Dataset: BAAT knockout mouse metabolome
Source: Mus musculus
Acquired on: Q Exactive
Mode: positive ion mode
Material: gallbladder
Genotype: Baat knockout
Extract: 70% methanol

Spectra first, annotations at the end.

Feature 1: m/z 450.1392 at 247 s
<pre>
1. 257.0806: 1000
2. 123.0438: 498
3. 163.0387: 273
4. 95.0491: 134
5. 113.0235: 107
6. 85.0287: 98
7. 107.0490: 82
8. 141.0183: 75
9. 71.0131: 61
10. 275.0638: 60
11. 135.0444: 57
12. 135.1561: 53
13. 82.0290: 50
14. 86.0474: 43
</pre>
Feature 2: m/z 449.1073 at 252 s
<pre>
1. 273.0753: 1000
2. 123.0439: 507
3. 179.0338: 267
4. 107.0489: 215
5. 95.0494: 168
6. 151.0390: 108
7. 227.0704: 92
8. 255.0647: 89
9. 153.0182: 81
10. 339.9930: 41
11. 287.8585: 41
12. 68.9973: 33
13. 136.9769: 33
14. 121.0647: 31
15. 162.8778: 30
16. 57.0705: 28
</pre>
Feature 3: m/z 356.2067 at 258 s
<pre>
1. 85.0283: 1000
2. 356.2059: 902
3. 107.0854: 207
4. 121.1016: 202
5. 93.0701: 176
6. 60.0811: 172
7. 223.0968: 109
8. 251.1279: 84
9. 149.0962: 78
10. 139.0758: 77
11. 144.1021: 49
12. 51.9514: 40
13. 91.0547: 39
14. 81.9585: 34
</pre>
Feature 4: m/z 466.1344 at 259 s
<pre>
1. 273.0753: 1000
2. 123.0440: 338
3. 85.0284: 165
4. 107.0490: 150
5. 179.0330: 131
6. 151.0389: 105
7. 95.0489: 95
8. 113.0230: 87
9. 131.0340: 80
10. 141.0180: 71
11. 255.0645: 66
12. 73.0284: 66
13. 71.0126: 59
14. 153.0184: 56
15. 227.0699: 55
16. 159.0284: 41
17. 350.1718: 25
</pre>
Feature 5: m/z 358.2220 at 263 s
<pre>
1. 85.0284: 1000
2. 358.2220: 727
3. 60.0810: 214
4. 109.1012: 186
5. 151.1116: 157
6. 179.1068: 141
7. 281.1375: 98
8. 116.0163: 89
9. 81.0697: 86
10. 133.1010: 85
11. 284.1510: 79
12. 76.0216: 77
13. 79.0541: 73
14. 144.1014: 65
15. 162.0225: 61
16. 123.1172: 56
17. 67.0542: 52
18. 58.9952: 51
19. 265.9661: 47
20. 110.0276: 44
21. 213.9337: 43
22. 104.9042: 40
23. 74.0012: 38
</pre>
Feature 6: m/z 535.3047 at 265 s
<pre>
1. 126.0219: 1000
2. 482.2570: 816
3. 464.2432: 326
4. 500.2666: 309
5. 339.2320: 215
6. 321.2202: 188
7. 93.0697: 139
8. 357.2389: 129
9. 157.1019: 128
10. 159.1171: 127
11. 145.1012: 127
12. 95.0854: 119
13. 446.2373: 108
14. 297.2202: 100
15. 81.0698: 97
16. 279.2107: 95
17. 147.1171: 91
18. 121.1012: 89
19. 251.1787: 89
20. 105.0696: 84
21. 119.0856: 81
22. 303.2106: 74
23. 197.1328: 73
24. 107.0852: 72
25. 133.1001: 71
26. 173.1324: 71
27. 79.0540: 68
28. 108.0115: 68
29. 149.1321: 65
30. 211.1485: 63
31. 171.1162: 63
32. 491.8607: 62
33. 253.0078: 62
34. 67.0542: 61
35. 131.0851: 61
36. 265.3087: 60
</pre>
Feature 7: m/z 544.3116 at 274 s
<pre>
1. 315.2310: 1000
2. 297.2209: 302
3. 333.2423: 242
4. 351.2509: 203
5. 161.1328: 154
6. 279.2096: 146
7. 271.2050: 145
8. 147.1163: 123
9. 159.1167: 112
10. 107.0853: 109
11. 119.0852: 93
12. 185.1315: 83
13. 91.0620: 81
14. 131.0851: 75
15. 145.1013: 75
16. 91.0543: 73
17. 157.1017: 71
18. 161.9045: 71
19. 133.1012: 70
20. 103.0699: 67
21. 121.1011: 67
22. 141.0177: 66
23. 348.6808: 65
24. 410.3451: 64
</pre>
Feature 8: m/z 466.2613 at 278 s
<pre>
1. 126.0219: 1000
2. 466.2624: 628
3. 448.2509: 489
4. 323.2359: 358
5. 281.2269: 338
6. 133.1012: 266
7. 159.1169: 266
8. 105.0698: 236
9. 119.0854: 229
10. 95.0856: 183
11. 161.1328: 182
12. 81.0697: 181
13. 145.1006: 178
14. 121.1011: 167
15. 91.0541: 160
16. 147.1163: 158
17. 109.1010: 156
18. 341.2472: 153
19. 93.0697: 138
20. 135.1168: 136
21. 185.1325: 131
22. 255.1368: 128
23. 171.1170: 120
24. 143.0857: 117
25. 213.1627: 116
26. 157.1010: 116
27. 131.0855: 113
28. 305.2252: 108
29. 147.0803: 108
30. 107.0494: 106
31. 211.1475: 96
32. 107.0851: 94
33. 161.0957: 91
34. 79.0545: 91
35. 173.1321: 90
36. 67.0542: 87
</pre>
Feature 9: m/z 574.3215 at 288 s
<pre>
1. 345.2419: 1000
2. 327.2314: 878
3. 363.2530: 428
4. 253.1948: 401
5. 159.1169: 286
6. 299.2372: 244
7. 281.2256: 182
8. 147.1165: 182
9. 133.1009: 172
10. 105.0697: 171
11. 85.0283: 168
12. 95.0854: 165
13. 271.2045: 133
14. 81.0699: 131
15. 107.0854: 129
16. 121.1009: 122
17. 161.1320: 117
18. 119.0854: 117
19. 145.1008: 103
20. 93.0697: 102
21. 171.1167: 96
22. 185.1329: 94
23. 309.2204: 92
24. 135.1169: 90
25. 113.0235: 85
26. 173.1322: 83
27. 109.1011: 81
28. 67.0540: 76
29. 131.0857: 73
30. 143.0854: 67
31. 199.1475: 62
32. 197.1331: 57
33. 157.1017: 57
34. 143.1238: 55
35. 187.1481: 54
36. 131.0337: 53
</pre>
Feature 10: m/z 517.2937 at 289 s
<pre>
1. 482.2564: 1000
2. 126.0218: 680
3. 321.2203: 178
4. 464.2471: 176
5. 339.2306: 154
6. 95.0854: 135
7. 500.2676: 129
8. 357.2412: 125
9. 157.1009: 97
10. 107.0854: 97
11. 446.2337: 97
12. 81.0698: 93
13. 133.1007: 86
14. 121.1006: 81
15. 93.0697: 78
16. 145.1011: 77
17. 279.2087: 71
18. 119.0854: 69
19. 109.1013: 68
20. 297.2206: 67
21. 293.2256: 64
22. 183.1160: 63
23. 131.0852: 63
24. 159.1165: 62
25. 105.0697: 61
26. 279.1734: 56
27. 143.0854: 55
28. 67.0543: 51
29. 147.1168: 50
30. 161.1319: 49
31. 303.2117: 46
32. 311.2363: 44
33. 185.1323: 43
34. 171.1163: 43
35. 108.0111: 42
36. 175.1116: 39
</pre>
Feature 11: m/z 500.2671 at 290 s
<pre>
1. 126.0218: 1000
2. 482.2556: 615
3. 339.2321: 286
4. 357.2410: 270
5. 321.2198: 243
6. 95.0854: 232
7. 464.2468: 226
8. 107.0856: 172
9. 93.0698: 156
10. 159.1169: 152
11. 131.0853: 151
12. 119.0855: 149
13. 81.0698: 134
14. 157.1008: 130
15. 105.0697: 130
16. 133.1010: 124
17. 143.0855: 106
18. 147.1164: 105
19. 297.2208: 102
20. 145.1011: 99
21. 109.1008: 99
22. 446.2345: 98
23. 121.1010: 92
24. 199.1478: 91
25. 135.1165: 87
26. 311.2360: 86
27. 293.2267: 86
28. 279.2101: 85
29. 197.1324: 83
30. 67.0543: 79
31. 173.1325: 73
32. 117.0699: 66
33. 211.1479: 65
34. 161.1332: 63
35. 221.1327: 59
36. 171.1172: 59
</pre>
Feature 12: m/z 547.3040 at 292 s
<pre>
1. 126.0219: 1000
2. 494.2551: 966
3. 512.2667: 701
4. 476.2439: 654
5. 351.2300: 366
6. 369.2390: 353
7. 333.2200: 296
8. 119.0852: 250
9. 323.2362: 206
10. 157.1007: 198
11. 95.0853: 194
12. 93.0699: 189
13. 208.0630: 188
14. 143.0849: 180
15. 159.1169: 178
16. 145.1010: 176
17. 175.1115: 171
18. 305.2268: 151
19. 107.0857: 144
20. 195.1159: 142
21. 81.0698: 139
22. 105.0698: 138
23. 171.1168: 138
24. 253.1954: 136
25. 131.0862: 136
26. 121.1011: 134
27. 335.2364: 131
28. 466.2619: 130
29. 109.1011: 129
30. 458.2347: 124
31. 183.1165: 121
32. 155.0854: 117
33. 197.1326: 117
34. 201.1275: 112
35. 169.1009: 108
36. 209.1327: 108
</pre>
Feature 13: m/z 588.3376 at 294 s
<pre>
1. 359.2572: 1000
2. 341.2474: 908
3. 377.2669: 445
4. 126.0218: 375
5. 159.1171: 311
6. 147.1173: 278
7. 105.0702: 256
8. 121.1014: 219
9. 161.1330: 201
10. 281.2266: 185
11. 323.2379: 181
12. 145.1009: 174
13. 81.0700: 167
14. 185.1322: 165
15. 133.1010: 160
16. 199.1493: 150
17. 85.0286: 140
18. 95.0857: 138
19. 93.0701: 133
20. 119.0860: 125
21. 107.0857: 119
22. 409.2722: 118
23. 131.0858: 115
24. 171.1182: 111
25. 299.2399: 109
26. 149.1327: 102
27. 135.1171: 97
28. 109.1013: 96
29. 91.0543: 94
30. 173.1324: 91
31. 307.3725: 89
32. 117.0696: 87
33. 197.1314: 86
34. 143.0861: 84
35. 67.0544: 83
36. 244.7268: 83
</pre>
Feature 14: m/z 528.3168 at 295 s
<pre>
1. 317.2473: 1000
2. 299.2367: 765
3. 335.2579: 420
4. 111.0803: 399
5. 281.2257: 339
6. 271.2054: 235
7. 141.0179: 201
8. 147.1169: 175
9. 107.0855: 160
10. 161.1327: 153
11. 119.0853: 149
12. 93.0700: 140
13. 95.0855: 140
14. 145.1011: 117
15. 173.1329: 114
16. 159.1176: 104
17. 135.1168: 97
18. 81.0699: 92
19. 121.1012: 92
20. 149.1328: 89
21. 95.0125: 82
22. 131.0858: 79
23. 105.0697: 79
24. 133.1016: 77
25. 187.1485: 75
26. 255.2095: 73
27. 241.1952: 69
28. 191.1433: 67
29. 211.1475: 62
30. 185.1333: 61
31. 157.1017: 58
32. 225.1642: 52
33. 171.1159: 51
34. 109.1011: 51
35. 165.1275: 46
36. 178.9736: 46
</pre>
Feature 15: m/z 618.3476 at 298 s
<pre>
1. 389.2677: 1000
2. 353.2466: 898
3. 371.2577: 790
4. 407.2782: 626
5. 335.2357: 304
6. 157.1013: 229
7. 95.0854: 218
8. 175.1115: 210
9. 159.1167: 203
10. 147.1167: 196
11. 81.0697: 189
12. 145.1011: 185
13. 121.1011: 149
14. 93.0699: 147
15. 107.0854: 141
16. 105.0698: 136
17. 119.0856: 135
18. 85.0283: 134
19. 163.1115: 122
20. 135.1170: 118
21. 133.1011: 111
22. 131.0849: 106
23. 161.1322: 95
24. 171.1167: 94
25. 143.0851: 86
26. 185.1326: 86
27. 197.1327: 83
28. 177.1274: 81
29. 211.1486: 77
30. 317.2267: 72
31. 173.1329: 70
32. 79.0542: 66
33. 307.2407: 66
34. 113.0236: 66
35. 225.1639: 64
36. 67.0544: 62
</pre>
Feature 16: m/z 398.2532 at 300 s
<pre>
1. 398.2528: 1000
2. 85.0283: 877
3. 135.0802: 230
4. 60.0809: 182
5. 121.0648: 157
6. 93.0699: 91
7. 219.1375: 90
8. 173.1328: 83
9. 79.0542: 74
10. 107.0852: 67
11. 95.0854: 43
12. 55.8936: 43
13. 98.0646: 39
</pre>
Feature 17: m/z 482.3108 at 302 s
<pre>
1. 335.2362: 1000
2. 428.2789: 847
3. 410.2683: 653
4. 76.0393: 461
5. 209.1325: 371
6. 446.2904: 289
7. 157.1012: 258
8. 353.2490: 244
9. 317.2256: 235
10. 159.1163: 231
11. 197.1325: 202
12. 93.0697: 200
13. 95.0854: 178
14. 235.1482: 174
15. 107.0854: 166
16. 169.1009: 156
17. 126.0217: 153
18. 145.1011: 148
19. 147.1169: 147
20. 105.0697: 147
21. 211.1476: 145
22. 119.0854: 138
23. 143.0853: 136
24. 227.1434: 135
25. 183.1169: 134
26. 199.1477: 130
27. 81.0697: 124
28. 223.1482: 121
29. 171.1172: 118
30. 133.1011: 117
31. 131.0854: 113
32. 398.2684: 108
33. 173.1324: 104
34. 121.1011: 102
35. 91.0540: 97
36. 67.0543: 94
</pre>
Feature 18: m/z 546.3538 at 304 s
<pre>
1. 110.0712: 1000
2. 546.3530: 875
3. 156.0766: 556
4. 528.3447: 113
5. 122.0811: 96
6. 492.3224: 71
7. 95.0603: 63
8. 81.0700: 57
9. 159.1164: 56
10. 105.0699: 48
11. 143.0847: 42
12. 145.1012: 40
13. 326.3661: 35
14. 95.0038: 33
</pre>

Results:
1 (450.1392): C21H24NO10+; most likely C21H20O10 as [M+NH4]+. No structure assigned.
Fragment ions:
257.0806 C15H13O4+
163.0387 C9H7O3+
141.0183 C6H5O4+
135.0444 C8H7O2+
123.0438 C7H7O2+
113.0235 C5H5O3+
107.0490 C7H7O+
95.0491 C6H7O+
85.0287 C4H5O2+
71.0131 C3H3O2+
Possible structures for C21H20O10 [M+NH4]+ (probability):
O=C1c2ccc(O)cc2OCC1c1ccc(OC2OC(C(=O)O)C(O)C(O)C2O)cc1 (in silico): 0.18
Dihydrodaidzein 7-O-glucuronide, O=C1c2ccc(OC3OC(C(=O)O)C(O)C(O)C3O)cc2OCC1c1ccc(O)cc1: 0.11
something else: 0.71
2 (449.1073): The ion is C21H21O11+. (p = 0.99).
Fragment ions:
273.0753 C15H13O5+
255.0647 C15H11O4+
227.0704 C14H11O3+
179.0338 C9H7O4+
153.0182 C7H5O4+
151.0390 C8H7O3+
123.0439 C7H7O2+
107.0489 C7H7O+
95.0494 C6H7O+
3 (356.2067): Level 3: CAR 11:3;O2 | C18H29NO6 | [M+H]+.
Fragment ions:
356.2059 C18H30NO6+ precursor
251.1279 C14H19O4+
223.0968 C12H15O4+
149.0962 C10H13O+
144.1021 C7H14NO2+
139.0758 C8H11O2+
121.1016 C9H13+
107.0854 C8H11+
93.0701 C7H9+
85.0283 C4H5O2+
60.0811 C3H10N+
4 (466.1344): C21H24NO11+; most likely C21H20O11 as [M+NH4]+. No structure assigned.
Fragment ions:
273.0753 C15H13O5+
255.0645 C15H11O4+
227.0699 C14H11O3+
179.0330 C9H7O4+
159.0284 C6H7O5+
153.0184 C7H5O4+
151.0389 C8H7O3+
141.0180 C6H5O4+
131.0340 C5H7O4+
123.0440 C7H7O2+
113.0230 C5H5O3+
107.0490 C7H7O+
95.0489 C6H7O+
85.0284 C4H5O2+
73.0284 C3H5O2+
71.0126 C3H3O2+
5 (358.2220): CAR 11:2;O2, C18H31NO6, [M+H]+; acylcarnitine by its class-specific fragments. Only the carbons, unsaturation and extra oxygens of the chain are known.
Fragment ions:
358.2220 C18H32NO6+ precursor
281.1375 C15H21O5+
179.1068 C11H15O2+
151.1116 C10H15O+
144.1014 C7H14NO2+
133.1010 C10H13+
123.1172 C9H15+
109.1012 C8H13+
85.0284 C4H5O2+
81.0697 C6H9+
79.0541 C6H7+
67.0542 C5H7+
60.0810 C3H10N+
6 (535.3047): C25H47N2O8S+; most likely C25H43NO8S as [M+NH4]+. No structure assigned. Likely class: Steroids and steroid derivatives. (p = 0.75).
Fragment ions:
500.2666 C25H42NO7S+
482.2570 C25H40NO6S+
357.2389 C18H33N2O5+
303.2106 C15H31N2O2S+
211.1485 C16H19+
197.1328 C15H17+
173.1324 C13H17+
171.1162 C13H15+
159.1171 C12H15+
157.1019 C12H13+
149.1321 C11H17+
147.1171 C11H15+
145.1012 C11H13+
131.0851 C10H11+
126.0219 C2H8NO3S+
121.1012 C9H13+
119.0856 C9H11+
108.0115 C2H6NO2S+
107.0852 C8H11+
105.0696 C8H9+
95.0854 C7H11+
93.0697 C7H9+
81.0698 C6H9+
79.0540 C6H7+
67.0542 C5H7+
Possible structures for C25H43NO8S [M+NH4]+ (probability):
CC(CC(=O)NCCS(=O)(=O)O)C1CCC2C3C(O)C(O)C4CC(O)C(O)CC4(C)C3CCC12C (in silico): 0.11
CC(CCC(=O)NCCS(=O)(=O)O)C1CCC2C1C(O)CC1C2C(O)C(O)C2CC(O)CCC21C: 0.10
CC(CC(=O)NCCS(=O)(=O)O)C1C(O)CC2C3C(O)C(O)C4CC(O)CCC4(C)C3CCC21C (in silico): 0.03
something else: 0.76
7 (544.3116): C27H46NO10+; most likely C27H42O10 as [M+NH4]+. No structure assigned. Likely class: Steroids and steroid derivatives.
Fragment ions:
333.2423 C21H33O3+
315.2310 C21H31O2+
297.2209 C21H29O+
279.2096 C21H27+
271.2050 C19H27O+
185.1315 C14H17+
161.1328 C12H17+
159.1167 C12H15+
157.1017 C12H13+
147.1163 C11H15+
145.1013 C11H13+
141.0177 C6H5O4+
133.1012 C10H13+
131.0851 C10H11+
121.1011 C9H13+
119.0852 C9H11+
107.0853 C8H11+
91.0543 C7H7+
8 (466.2613): The ion is C25H40NO5S+. Likely class: Steroids and steroid derivatives. (p = 0.99).
Fragment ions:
466.2624 C25H40NO5S+ precursor
448.2509 C25H38NO4S+
341.2472 C23H33O2+
323.2359 C23H31O+
305.2252 C23H29+
281.2269 C21H29+
255.1368 C17H19O2+
213.1627 C16H21+
211.1475 C16H19+
185.1325 C14H17+
173.1321 C13H17+
171.1170 C13H15+
161.1328 C12H17+
161.0957 C11H13O+
159.1169 C12H15+
157.1010 C12H13+
147.1163 C11H15+
147.0803 C10H11O+
145.1006 C11H13+
143.0857 C11H11+
135.1168 C10H15+
133.1012 C10H13+
131.0855 C10H11+
126.0219 C2H8NO3S+
121.1011 C9H13+
119.0854 C9H11+
109.1010 C8H13+
107.0851 C8H11+
107.0494 C7H7O+
105.0698 C8H9+
95.0856 C7H11+
93.0697 C7H9+
91.0541 C7H7+
81.0697 C6H9+
79.0545 C6H7+
67.0542 C5H7+
9 (574.3215): C28H48NO11+; most likely C28H44O11 as [M+NH4]+. No structure assigned. (p = 0.98).
Fragment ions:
363.2530 C22H35O4+
345.2419 C22H33O3+
309.2204 C22H29O+
299.2372 C21H31O+
281.2256 C21H29+
271.2045 C19H27O+
253.1948 C19H25+
199.1475 C15H19+
197.1331 C15H17+
187.1481 C14H19+
185.1329 C14H17+
173.1322 C13H17+
171.1167 C13H15+
161.1320 C12H17+
159.1169 C12H15+
157.1017 C12H13+
147.1165 C11H15+
145.1008 C11H13+
143.0854 C11H11+
135.1169 C10H15+
133.1009 C10H13+
131.0857 C10H11+
131.0337 C5H7O4+
121.1009 C9H13+
119.0854 C9H11+
113.0235 C5H5O3+
109.1011 C8H13+
107.0854 C8H11+
105.0697 C8H9+
95.0854 C7H11+
93.0697 C7H9+
85.0283 C4H5O2+
81.0699 C6H9+
67.0540 C5H7+
10 (517.2937): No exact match. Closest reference: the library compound, CC(CCC(=O)O)C1CCC2C3C(O)CC4CC(NCCS(=O)(=O)O)CCC4(C)C3CC(O)C12C ([M+NH4]+ 533.3255), shifted by -16.0313 (-CH4). 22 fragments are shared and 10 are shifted. Formula C25H41NO7S, [M+NH4]+. The link is tentative.
Fragment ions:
500.2676 C25H42NO7S+
482.2564 C25H40NO6S+
464.2471 C25H38NO5S+
185.1323 C14H17+
183.1160 C14H15+
171.1163 C13H15+
161.1319 C12H17+
159.1165 C12H15+
157.1009 C12H13+
147.1168 C11H15+
145.1011 C11H13+
143.0854 C11H11+
133.1007 C10H13+
131.0852 C10H11+
126.0218 C2H8NO3S+
121.1006 C9H13+
119.0854 C9H11+
109.1013 C8H13+
108.0111 C2H6NO2S+
107.0854 C8H11+
105.0697 C8H9+
95.0854 C7H11+
93.0697 C7H9+
81.0698 C6H9+
11 (500.2671): C25H42NO7S+; most likely C25H41NO7S as [M+H]+. No structure assigned. Likely class: Steroids and steroid derivatives.
Fragment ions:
482.2556 C25H40NO6S+
464.2468 C25H38NO5S+
446.2345 C25H36NO4S+
357.2410 C23H33O3+
339.2321 C23H31O2+
321.2198 C23H29O+
311.2360 C22H31O+
297.2208 C21H29O+
293.2267 C22H29+
221.1327 C17H17+
211.1479 C16H19+
199.1478 C15H19+
197.1324 C15H17+
173.1325 C13H17+
171.1172 C13H15+
161.1332 C12H17+
159.1169 C12H15+
157.1008 C12H13+
147.1164 C11H15+
145.1011 C11H13+
143.0855 C11H11+
135.1165 C10H15+
133.1010 C10H13+
131.0853 C10H11+
126.0218 C2H8NO3S+
121.1010 C9H13+
119.0855 C9H11+
117.0699 C9H9+
109.1008 C8H13+
107.0856 C8H11+
105.0697 C8H9+
95.0854 C7H11+
93.0698 C7H9+
81.0698 C6H9+
67.0543 C5H7+
Possible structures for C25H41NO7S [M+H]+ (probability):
CC(CC(=O)NCCS(=O)(=O)O)C1CCC2C3C(O)C(O)C4CC(=O)CCC4(C)C3CCC12C (in silico): 0.13
CC(CC(=O)NCCS(=O)(=O)O)C1CCC2C3CC(=O)C4(O)CC(O)CCC4(C)C3CCC12C (in silico): 0.03
something else: 0.84
12 (547.3040): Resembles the [M+NH4]+ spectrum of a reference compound (CC(CCC(=O)O)C1CCC2C3C(O)CC4CC(NCCS(=O)(=O)O)CCC4(C)C3CC(O)C12C, m/z 533.3255); the precursor differs by +O -H2. (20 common, 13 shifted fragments) That gives C26H43NO8S ([M+NH4]+). The formula is firmer than the structure.
Fragment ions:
512.2667 C26H42NO7S+
494.2551 C26H40NO6S+
476.2439 C23H40O8S+•
458.2347 C26H36NO4S+
369.2390 C19H33N2O5+
351.2300 C16H35N2O4S+
209.1327 C16H17+
201.1275 C14H17O+
183.1165 C14H15+
175.1115 C12H15O+
171.1168 C13H15+
169.1009 C13H13+
159.1169 C12H15+
157.1007 C12H13+
145.1010 C11H13+
143.0849 C11H11+
131.0862 C10H11+
126.0219 C2H8NO3S+
121.1011 C9H13+
119.0852 C9H11+
109.1011 C8H13+
107.0857 C8H11+
105.0698 C8H9+
95.0853 C7H11+
93.0699 C7H9+
81.0698 C6H9+
13 (588.3376): C29H50NO11+; most likely C29H46O11 as [M+NH4]+. No structure assigned. (p = 0.97).
Fragment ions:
409.2722 C27H37O3+
377.2669 C23H37O4+
359.2572 C23H35O3+
323.2379 C23H31O+
281.2266 C21H29+
197.1314 C15H17+
185.1322 C14H17+
173.1324 C13H17+
161.1330 C12H17+
159.1171 C12H15+
149.1327 C11H17+
147.1173 C11H15+
145.1009 C11H13+
143.0861 C11H11+
135.1171 C10H15+
133.1010 C10H13+
131.0858 C10H11+
121.1014 C9H13+
119.0860 C9H11+
117.0696 C9H9+
109.1013 C8H13+
107.0857 C8H11+
105.0702 C8H9+
95.0857 C7H11+
93.0701 C7H9+
91.0543 C7H7+
85.0286 C4H5O2+
81.0700 C6H9+
67.0544 C5H7+
14 (528.3168): C27H46NO9+; most likely C27H42O9 as [M+NH4]+. No structure assigned. Likely class: Steroids and steroid derivatives.
Fragment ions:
335.2579 C21H35O3+
317.2473 C21H33O2+
299.2367 C21H31O+
281.2257 C21H29+
271.2054 C19H27O+
255.2095 C19H27+
241.1952 C18H25+
225.1642 C17H21+
211.1475 C16H19+
191.1433 C13H19O+
187.1485 C14H19+
185.1333 C14H17+
173.1329 C13H17+
171.1159 C13H15+
165.1275 C11H17O+
161.1327 C12H17+
159.1176 C12H15+
157.1017 C12H13+
149.1328 C11H17+
147.1169 C11H15+
145.1011 C11H13+
141.0179 C6H5O4+
135.1168 C10H15+
133.1016 C10H13+
131.0858 C10H11+
121.1012 C9H13+
119.0853 C9H11+
111.0803 C7H11O+
109.1011 C8H13+
107.0855 C8H11+
105.0697 C8H9+
95.0855 C7H11+
95.0125 C5H3O2+
93.0700 C7H9+
81.0699 C6H9+
15 (618.3476): C30H52NO12+; most likely C30H48O12 as [M+NH4]+. No structure assigned. Likely class: Steroids and steroid derivatives. (p = 0.97).
Fragment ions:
407.2782 C24H39O5+
389.2677 C24H37O4+
335.2357 C24H31O+
317.2267 C24H29+
307.2407 C23H31+
225.1639 C17H21+
211.1486 C16H19+
197.1327 C15H17+
185.1326 C14H17+
177.1274 C12H17O+
175.1115 C12H15O+
173.1329 C13H17+
171.1167 C13H15+
163.1115 C11H15O+
161.1322 C12H17+
159.1167 C12H15+
157.1013 C12H13+
147.1167 C11H15+
145.1011 C11H13+
143.0851 C11H11+
135.1170 C10H15+
133.1011 C10H13+
131.0849 C10H11+
121.1011 C9H13+
119.0856 C9H11+
113.0236 C5H5O3+
107.0854 C8H11+
105.0698 C8H9+
95.0854 C7H11+
93.0699 C7H9+
85.0283 C4H5O2+
81.0697 C6H9+
79.0542 C6H7+
67.0544 C5H7+
16 (398.2532): CAR 14:3;O2, C21H35NO6, [M+H]+; acylcarnitine by its class-specific fragments. Only the carbons, unsaturation and extra oxygens of the chain are known.
Fragment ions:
398.2528 C21H36NO6+ precursor
219.1375 C14H19O2+
173.1328 C13H17+
135.0802 C9H11O+
121.0648 C8H9O+
107.0852 C8H11+
95.0854 C7H11+
93.0699 C7H9+
85.0283 C4H5O2+
79.0542 C6H7+
60.0809 C3H10N+
17 (482.3108): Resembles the [M+H]+ spectrum of glycocholic acid (CC(CCC(=O)NCC(=O)O)C1CCC2C3C(O)CC4CC(O)CCC4(C)C3CC(O)C12C, m/z 466.3163); the precursor differs by +O. 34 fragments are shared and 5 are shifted. Likely C26H43NO7, observed as [M+H]+. Likely change: an extra oxygen (hydroxylated or oxidized form). The link is tentative.
Fragment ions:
446.2904 C26H40NO5+
428.2789 C26H38NO4+
335.2362 C24H31O+
227.1434 C16H19O+
223.1482 C17H19+
211.1476 C16H19+
209.1325 C16H17+
199.1477 C15H19+
197.1325 C15H17+
183.1169 C14H15+
173.1324 C13H17+
171.1172 C13H15+
169.1009 C13H13+
159.1163 C12H15+
157.1012 C12H13+
147.1169 C11H15+
145.1011 C11H13+
143.0853 C11H11+
133.1011 C10H13+
131.0854 C10H11+
121.1011 C9H13+
119.0854 C9H11+
107.0854 C8H11+
105.0697 C8H9+
95.0854 C7H11+
93.0697 C7H9+
91.0540 C7H7+
81.0697 C6H9+
76.0393 C2H6NO2+
67.0543 C5H7+
18 (546.3538): C30H48N3O6+; most likely C30H47N3O6 as [M+H]+. No structure assigned. Likely class: Steroids and steroid derivatives.
Fragment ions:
546.3530 C30H48N3O6+ precursor
528.3447 C30H46N3O5+
492.3224 C30H42N3O3+
159.1164 C12H15+
156.0766 C6H10N3O2+
145.1012 C11H13+
143.0847 C11H11+
122.0811 C4H12NO3+
110.0712 C5H8N3+
105.0699 C8H9+
95.0603 C5H7N2+
81.0700 C6H9+
Possible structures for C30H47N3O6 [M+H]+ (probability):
His-CA, CC(CCC(=O)NC(Cc1cnc[nH]1)C(=O)O)C1CCC2C3C(O)CC4CC(O)CCC4(C)C3CC(O)C12C: 0.14
His-bMCA, CC(CCC(=O)NC(Cc1cnc[nH]1)C(=O)O)C1CCC2C3C(O)C(O)C4CC(O)CCC4(C)C3CCC12C (in silico): 0.08
something else: 0.78
